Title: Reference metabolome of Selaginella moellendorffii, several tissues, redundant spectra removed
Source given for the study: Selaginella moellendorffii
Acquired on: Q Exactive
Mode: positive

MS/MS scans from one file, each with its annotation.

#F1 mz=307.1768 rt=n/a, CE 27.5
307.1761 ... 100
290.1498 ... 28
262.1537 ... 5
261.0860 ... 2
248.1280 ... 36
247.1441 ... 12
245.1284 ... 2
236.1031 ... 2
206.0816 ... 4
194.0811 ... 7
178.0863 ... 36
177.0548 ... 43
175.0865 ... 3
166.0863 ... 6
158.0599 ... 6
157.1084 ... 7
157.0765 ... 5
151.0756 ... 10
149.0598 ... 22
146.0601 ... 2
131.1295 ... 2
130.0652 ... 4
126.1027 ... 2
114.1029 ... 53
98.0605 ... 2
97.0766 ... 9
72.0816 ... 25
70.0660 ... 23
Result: C15H23N4O3+; most likely C15H22N4O3 as [M+H]+. No structure assigned.
Peaks:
  307.1761 precursor
  290.1498 C15H20N3O3+
  248.1280 C14H18NO3+
  247.1441 C14H19N2O2+
  245.1284 C14H17N2O2+
  236.1031 C11H14N3O3+
  206.0816 C11H12NO3+
  194.0811 C10H12NO3+
  178.0863 C10H12NO2+
  177.0548 C10H9O3+
  175.0865 C10H11N2O+
  166.0863 C9H12NO2+
  158.0599 C10H8NO+
  157.1084 C6H13N4O+
  157.0765 C10H9N2+
  151.0756 C9H11O2+
  149.0598 C9H9O2+
  146.0601 C9H8NO+
  130.0652 C9H8N+
  126.1027 C6H12N3+
  114.1029 C5H12N3+
  98.0605 C5H8NO+
  97.0766 C5H9N2+
  72.0816 C4H10N+
  70.0660 C4H8N+

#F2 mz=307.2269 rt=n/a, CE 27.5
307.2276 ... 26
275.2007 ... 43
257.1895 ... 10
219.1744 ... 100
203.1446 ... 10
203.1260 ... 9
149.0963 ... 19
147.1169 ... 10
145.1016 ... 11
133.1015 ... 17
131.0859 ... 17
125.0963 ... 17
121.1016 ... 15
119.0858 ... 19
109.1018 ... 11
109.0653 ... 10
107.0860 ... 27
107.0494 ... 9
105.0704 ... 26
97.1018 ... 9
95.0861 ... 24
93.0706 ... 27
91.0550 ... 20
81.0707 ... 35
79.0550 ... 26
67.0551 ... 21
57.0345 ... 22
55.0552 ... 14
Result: Composition C19H31O3+; not identified further.
Peaks:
  307.2276 precursor
  275.2007 C18H27O2+
  219.1744 C15H23O+
  149.0963 C10H13O+
  147.1169 C11H15+
  145.1016 C11H13+
  133.1015 C10H13+
  131.0859 C10H11+
  125.0963 C8H13O+
  121.1016 C9H13+
  119.0858 C9H11+
  109.1018 C8H13+
  109.0653 C7H9O+
  107.0860 C8H11+
  107.0494 C7H7O+
  105.0704 C8H9+
  97.1018 C7H13+
  95.0861 C7H11+
  93.0706 C7H9+
  91.0550 C7H7+
  81.0707 C6H9+
  79.0550 C6H7+
  67.0551 C5H7+
  57.0345 C3H5O+
  55.0552 C4H7+

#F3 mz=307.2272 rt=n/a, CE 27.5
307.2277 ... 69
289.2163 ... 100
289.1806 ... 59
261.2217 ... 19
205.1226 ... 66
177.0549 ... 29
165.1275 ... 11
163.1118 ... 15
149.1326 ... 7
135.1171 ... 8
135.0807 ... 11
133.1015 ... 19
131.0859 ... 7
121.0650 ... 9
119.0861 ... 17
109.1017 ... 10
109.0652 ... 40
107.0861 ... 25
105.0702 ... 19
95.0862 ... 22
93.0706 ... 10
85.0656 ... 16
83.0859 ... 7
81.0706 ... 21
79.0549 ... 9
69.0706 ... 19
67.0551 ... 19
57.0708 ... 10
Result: Composition C19H31O3+; not identified further.
Peaks:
  307.2277 precursor
  289.2163 C19H29O2+
  261.2217 C18H29O+
  205.1226 C13H17O2+
  165.1275 C11H17O+
  163.1118 C11H15O+
  149.1326 C11H17+
  135.1171 C10H15+
  135.0807 C9H11O+
  133.1015 C10H13+
  131.0859 C10H11+
  121.0650 C8H9O+
  119.0861 C9H11+
  109.1017 C8H13+
  109.0652 C7H9O+
  107.0861 C8H11+
  105.0702 C8H9+
  95.0862 C7H11+
  93.0706 C7H9+
  85.0656 C5H9O+
  83.0859 C6H11+
  81.0706 C6H9+
  79.0549 C6H7+
  69.0706 C5H9+
  67.0551 C5H7+
  57.0708 C4H9+

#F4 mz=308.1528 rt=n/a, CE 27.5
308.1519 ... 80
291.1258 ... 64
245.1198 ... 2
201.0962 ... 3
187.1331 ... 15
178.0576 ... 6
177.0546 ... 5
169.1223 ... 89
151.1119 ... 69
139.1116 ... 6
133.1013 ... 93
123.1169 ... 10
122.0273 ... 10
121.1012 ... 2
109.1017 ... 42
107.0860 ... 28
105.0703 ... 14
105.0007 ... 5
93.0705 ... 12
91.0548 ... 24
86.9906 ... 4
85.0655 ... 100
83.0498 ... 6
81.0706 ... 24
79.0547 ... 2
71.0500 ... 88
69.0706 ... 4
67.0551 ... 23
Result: C13H26NO5S+; most likely C13H25NO5S as [M+H]+. No structure assigned.
Peaks:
  308.1519 precursor
  291.1258 C13H23O5S+
  187.1331 C10H19O3+
  169.1223 C10H17O2+
  151.1119 C10H15O+
  139.1116 C9H15O+
  133.1013 C10H13+
  123.1169 C9H15+
  122.0273 C3H8NO2S+
  109.1017 C8H13+
  107.0860 C8H11+
  105.0703 C8H9+
  105.0007 C3H5O2S+
  93.0705 C7H9+
  91.0548 C7H7+
  85.0655 C5H9O+
  83.0498 C5H7O+
  81.0706 C6H9+
  71.0500 C4H7O+
  69.0706 C5H9+
  67.0551 C5H7+

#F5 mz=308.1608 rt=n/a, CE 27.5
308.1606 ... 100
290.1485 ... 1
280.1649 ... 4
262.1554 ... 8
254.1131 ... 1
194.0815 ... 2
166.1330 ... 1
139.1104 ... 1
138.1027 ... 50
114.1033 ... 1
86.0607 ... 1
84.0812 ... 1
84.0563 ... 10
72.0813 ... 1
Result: Composition C15H22N3O4+; not identified further.
Peaks:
  308.1606 precursor
  262.1554 C14H20N3O2+
  194.0815 C10H12NO3+
  138.1027 C7H12N3+
  84.0563 C3H6N3+

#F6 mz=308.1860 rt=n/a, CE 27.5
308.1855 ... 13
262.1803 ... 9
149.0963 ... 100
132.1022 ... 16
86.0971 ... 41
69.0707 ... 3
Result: C17H26NO4+; most likely C17H25NO4 as [M+H]+. No structure assigned.
Peaks:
  308.1855 precursor
  262.1803 C16H24NO2+
  149.0963 C10H13O+
  132.1022 C6H14NO2+
  86.0971 C5H12N+

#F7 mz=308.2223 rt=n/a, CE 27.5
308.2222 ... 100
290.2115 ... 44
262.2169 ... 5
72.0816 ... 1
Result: C18H30NO3+; most likely C18H29NO3 as [M+H]+. No structure assigned.
Peaks:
  308.2222 precursor
  290.2115 C18H28NO2+
  262.2169 C17H28NO+
Chance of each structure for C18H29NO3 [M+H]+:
  1-hydroxy-12-(5-hydroxy-6-methylpyridin-2-yl)dodecan-6-one, Cc1nc(CCCCCCC(=O)CCCCCO)ccc1O 0.06
  12-(4-hydroxyanilino)dodecanoic acid, O=C(O)CCCCCCCCCCCNc1ccc(O)cc1 0.04
  O=C(O)CC1(CN2CC3(CCCCC3)CC2=O)CCCCC1 0.03
  not listed 0.87

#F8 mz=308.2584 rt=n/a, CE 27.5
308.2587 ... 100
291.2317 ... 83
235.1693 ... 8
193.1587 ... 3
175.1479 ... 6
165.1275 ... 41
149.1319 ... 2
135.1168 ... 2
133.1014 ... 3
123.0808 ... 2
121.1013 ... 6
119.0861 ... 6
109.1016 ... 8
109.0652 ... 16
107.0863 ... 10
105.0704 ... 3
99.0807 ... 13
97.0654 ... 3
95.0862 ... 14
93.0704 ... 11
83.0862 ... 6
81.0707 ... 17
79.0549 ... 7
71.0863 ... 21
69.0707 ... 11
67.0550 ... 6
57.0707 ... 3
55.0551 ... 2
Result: Composition C19H34NO2+; not identified further.
Peaks:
  308.2587 precursor
  291.2317 C19H31O2+
  235.1693 C15H23O2+
  175.1479 C13H19+
  165.1275 C11H17O+
  121.1013 C9H13+
  119.0861 C9H11+
  109.1016 C8H13+
  109.0652 C7H9O+
  107.0863 C8H11+
  105.0704 C8H9+
  99.0807 C6H11O+
  95.0862 C7H11+
  93.0704 C7H9+
  83.0862 C6H11+
  81.0707 C6H9+
  79.0549 C6H7+
  71.0863 C5H11+
  69.0707 C5H9+
  67.0550 C5H7+

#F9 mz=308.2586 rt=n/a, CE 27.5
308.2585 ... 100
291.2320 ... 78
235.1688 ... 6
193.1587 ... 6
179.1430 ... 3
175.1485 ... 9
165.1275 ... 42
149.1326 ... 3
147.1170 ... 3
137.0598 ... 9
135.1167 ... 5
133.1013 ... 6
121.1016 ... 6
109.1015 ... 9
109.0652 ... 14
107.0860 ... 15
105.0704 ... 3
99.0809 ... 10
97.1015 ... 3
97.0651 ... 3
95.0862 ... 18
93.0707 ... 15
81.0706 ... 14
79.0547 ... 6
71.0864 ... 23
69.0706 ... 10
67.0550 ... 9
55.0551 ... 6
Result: Composition C19H34NO2+; not identified further.
Peaks:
  308.2585 precursor
  291.2320 C19H31O2+
  235.1688 C15H23O2+
  193.1587 C13H21O+
  175.1485 C13H19+
  165.1275 C11H17O+
  147.1170 C11H15+
  137.0598 C8H9O2+
  135.1167 C10H15+
  133.1013 C10H13+
  121.1016 C9H13+
  109.1015 C8H13+
  109.0652 C7H9O+
  107.0860 C8H11+
  99.0809 C6H11O+
  97.1015 C7H13+
  95.0862 C7H11+
  93.0707 C7H9+
  81.0706 C6H9+
  79.0547 C6H7+
  71.0864 C5H11+
  69.0706 C5H9+
  67.0550 C5H7+
  55.0551 C4H7+

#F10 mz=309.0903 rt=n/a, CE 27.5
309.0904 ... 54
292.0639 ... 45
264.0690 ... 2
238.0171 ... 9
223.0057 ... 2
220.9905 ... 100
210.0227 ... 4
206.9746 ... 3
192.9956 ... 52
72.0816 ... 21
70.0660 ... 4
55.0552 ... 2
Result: Best ion formula, uncertain: C14H17N2O4S+.
Peaks:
  309.0904 precursor
  292.0639 C14H14NO4S+
  238.0171 C10H8NO4S+
  192.9956 C9H5O3S+
  72.0816 C4H10N+

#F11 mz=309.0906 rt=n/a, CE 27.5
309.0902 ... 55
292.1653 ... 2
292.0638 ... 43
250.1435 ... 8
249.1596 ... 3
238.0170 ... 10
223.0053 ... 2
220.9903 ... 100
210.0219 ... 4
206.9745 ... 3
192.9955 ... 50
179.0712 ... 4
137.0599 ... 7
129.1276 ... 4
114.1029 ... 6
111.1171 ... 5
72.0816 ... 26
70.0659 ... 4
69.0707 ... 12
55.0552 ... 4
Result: Best ion formula, uncertain: C14H17N2O4S+.
Peaks:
  309.0902 precursor
  292.0638 C14H14NO4S+
  238.0170 C10H8NO4S+
  192.9955 C9H5O3S+
  137.0599 C8H9O2+
  72.0816 C4H10N+
  69.0707 C5H9+

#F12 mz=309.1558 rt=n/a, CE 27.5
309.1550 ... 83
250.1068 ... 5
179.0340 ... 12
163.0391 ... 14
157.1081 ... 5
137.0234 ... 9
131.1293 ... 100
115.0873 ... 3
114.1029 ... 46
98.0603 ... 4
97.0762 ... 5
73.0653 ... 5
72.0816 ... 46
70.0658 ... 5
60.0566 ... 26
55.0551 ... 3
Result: C14H21N4O4+; most likely C14H20N4O4 as [M+H]+. No structure assigned.
Peaks:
  309.1550 precursor
  179.0340 C9H7O4+
  163.0391 C9H7O3+
  157.1081 C6H13N4O+
  137.0234 C7H5O3+
  131.1293 C5H15N4+
  114.1029 C5H12N3+
  98.0603 C5H8NO+
  97.0762 C5H9N2+
  73.0653 C4H9O+
  72.0816 C4H10N+
  70.0658 C4H8N+

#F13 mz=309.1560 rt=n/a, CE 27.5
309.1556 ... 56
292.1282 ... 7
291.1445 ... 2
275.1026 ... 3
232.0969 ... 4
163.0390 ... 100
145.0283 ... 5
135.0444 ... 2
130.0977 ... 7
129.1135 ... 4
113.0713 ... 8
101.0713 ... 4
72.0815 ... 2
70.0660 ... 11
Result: C14H21N4O4+; most likely C14H20N4O4 as [M+H]+. No structure assigned. Likely class: Cinnamic acids and derivatives.
Peaks:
  309.1556 precursor
  163.0390 C9H7O3+
  145.0283 C9H5O2+
  130.0977 C5H12N3O+
  113.0713 C5H9N2O+
  70.0660 C4H8N+

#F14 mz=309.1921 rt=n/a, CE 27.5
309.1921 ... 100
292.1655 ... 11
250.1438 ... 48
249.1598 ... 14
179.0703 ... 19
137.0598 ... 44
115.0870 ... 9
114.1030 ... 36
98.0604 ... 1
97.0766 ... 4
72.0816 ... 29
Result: C15H25N4O3+; most likely C15H24N4O3 as [M+H]+. No structure assigned.
Peaks:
  309.1921 precursor
  292.1655 C15H22N3O3+
  250.1438 C14H20NO3+
  249.1598 C14H21N2O2+
  179.0703 C10H11O3+
  137.0598 C8H9O2+
  115.0870 C5H11N2O+
  114.1030 C5H12N3+
  97.0766 C5H9N2+
  72.0816 C4H10N+
Chance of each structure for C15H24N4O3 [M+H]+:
  COc1cc(CCC(=O)NCCCCNC(=N)N)ccc1O (in silico) 0.13
  COc1ccc(CCC(=O)NCCCCNC(=N)N)cc1O (in silico) 0.07
  not listed 0.80

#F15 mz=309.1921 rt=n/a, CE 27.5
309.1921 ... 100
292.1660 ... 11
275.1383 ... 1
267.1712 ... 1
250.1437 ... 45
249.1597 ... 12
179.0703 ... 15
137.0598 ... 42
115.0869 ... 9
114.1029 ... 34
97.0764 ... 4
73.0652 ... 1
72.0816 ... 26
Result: C15H25N4O3+; most likely C15H24N4O3 as [M+H]+. No structure assigned.
Peaks:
  309.1921 precursor
  292.1660 C15H22N3O3+
  250.1437 C14H20NO3+
  249.1597 C14H21N2O2+
  179.0703 C10H11O3+
  137.0598 C8H9O2+
  115.0869 C5H11N2O+
  114.1029 C5H12N3+
  97.0764 C5H9N2+
  72.0816 C4H10N+
Chance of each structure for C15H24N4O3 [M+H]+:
  COc1cc(CCC(=O)NCCCCNC(=N)N)ccc1O (in silico) 0.13
  COc1ccc(CCC(=O)NCCCCNC(=N)N)cc1O (in silico) 0.07
  not listed 0.80

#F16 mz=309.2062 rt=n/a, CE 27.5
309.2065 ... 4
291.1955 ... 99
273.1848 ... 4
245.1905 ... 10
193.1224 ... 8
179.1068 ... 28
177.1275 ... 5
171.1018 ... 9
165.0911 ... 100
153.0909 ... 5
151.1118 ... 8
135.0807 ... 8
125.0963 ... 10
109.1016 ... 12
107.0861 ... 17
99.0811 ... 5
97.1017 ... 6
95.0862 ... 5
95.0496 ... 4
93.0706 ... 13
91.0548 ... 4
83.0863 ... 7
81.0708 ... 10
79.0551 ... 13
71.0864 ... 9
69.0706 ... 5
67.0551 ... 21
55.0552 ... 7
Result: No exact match. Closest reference: FA 18:2;O3 ([M+H-2H2O]+ 293.2111), shifted by +15.9949 (+O). 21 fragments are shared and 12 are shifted. That gives C18H29O4+. The link is tentative.
Peaks:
  309.2065 precursor
  291.1955 C18H27O3+
  273.1848 C18H25O2+
  245.1905 C17H25O+
  179.1068 C11H15O2+
  177.1275 C12H17O+
  165.0911 C10H13O2+
  153.0909 C9H13O2+
  151.1118 C10H15O+
  135.0807 C9H11O+
  125.0963 C8H13O+
  109.1016 C8H13+
  107.0861 C8H11+
  99.0811 C6H11O+
  97.1017 C7H13+
  95.0862 C7H11+
  95.0496 C6H7O+
  93.0706 C7H9+
  91.0548 C7H7+
  83.0863 C6H11+
  81.0708 C6H9+
  79.0551 C6H7+
  69.0706 C5H9+
  67.0551 C5H7+
  55.0552 C4H7+

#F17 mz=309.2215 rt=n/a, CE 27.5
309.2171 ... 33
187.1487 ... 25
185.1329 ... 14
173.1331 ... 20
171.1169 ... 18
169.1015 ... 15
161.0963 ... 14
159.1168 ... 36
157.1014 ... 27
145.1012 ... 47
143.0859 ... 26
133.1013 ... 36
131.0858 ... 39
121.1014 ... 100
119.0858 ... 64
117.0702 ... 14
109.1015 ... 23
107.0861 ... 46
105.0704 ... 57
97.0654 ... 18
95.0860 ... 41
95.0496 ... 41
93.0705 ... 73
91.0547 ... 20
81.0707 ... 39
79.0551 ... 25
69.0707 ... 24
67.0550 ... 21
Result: Composition C22H29O+; not identified further.
Peaks:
  187.1487 C14H19+
  185.1329 C14H17+
  173.1331 C13H17+
  171.1169 C13H15+
  169.1015 C13H13+
  161.0963 C11H13O+
  159.1168 C12H15+
  157.1014 C12H13+
  145.1012 C11H13+
  143.0859 C11H11+
  133.1013 C10H13+
  131.0858 C10H11+
  121.1014 C9H13+
  119.0858 C9H11+
  117.0702 C9H9+
  109.1015 C8H13+
  107.0861 C8H11+
  105.0704 C8H9+
  97.0654 C6H9O+
  95.0860 C7H11+
  95.0496 C6H7O+
  93.0705 C7H9+
  91.0547 C7H7+
  81.0707 C6H9+
  79.0551 C6H7+
  69.0707 C5H9+
  67.0550 C5H7+
Chance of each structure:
  CC(C=CC=C(C)C=CC1C(C)=CC(O)CC1(C)C)=CC=CC=O as [M+H-H2O]+ 0.19
  CC(C=CC=C(C)C=CC=CC1=C(C)C=CCC1(C)C)=CC=O as [M+H]+ 0.11
  2,6,11,15-tetramethyloctadeca-2,4,6,8,10,12,14,16-octaenal, CC=CC(C)=CC=CC(C)=CC=CC=C(C)C=CC=C(C)C=O as [M+H]+ 0.04
  not listed 0.66

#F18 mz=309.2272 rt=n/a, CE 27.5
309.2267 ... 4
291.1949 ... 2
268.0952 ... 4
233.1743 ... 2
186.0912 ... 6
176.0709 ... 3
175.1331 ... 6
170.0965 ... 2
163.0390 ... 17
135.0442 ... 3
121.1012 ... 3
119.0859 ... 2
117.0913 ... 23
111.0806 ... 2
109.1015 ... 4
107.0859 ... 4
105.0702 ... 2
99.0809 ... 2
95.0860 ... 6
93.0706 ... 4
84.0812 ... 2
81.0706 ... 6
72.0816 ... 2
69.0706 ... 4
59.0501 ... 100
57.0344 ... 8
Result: C15H33O6+; most likely C15H32O6 as [M+H]+. No structure assigned.
Peaks:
  309.2267 precursor
  175.1331 C9H19O3+
  117.0913 C6H13O2+
  109.1015 C8H13+
  95.0860 C7H11+
  93.0706 C7H9+
  81.0706 C6H9+
  59.0501 C3H7O+
  57.0344 C3H5O+

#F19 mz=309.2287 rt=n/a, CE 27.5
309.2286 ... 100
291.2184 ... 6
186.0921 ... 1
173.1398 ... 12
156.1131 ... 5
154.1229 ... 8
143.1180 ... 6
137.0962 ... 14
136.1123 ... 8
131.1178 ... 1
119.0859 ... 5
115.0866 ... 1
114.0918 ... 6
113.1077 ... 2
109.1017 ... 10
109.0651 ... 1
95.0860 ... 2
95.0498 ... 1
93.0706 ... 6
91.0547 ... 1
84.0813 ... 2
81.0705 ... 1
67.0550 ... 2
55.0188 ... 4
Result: C16H29N4O2+; most likely C16H28N4O2 as [M+H]+. No structure assigned.
Peaks:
  309.2286 precursor
  291.2184 C16H27N4O+
  173.1398 C7H17N4O+
  156.1131 C7H14N3O+
  154.1229 C9H16NO+
  143.1180 C7H15N2O+
  137.0962 C9H13O+
  136.1123 C9H14N+
  119.0859 C9H11+
  115.0866 C5H11N2O+
  114.0918 C6H12NO+
  113.1077 C6H13N2+
  109.1017 C8H13+
  109.0651 C7H9O+
  95.0860 C7H11+
  95.0498 C6H7O+
  93.0706 C7H9+
  91.0547 C7H7+
  84.0813 C5H10N+
  81.0705 C6H9+
  67.0550 C5H7+
  55.0188 C3H3O+

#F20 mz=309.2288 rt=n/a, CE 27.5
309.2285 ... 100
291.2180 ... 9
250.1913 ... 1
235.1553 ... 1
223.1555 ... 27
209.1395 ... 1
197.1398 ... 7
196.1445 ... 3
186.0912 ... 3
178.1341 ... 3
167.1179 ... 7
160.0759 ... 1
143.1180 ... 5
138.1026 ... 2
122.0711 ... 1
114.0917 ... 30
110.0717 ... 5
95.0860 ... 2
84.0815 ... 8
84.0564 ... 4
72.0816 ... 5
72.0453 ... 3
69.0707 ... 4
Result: Composition C16H29N4O2+; not identified further.
Peaks:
  309.2285 precursor
  291.2180 C16H27N4O+
  250.1913 C14H24N3O+
  235.1553 C12H19N4O+
  223.1555 C11H19N4O+
  209.1395 C10H17N4O+
  197.1398 C9H17N4O+
  196.1445 C10H18N3O+
  178.1341 C10H16N3+
  167.1179 C9H15N2O+
  160.0759 C10H10NO+
  143.1180 C7H15N2O+
  138.1026 C7H12N3+
  122.0711 C6H8N3+
  114.0917 C6H12NO+
  110.0717 C5H8N3+
  95.0860 C7H11+
  84.0815 C5H10N+
  84.0564 C3H6N3+
  72.0816 C4H10N+
  72.0453 C3H6NO+
  69.0707 C5H9+
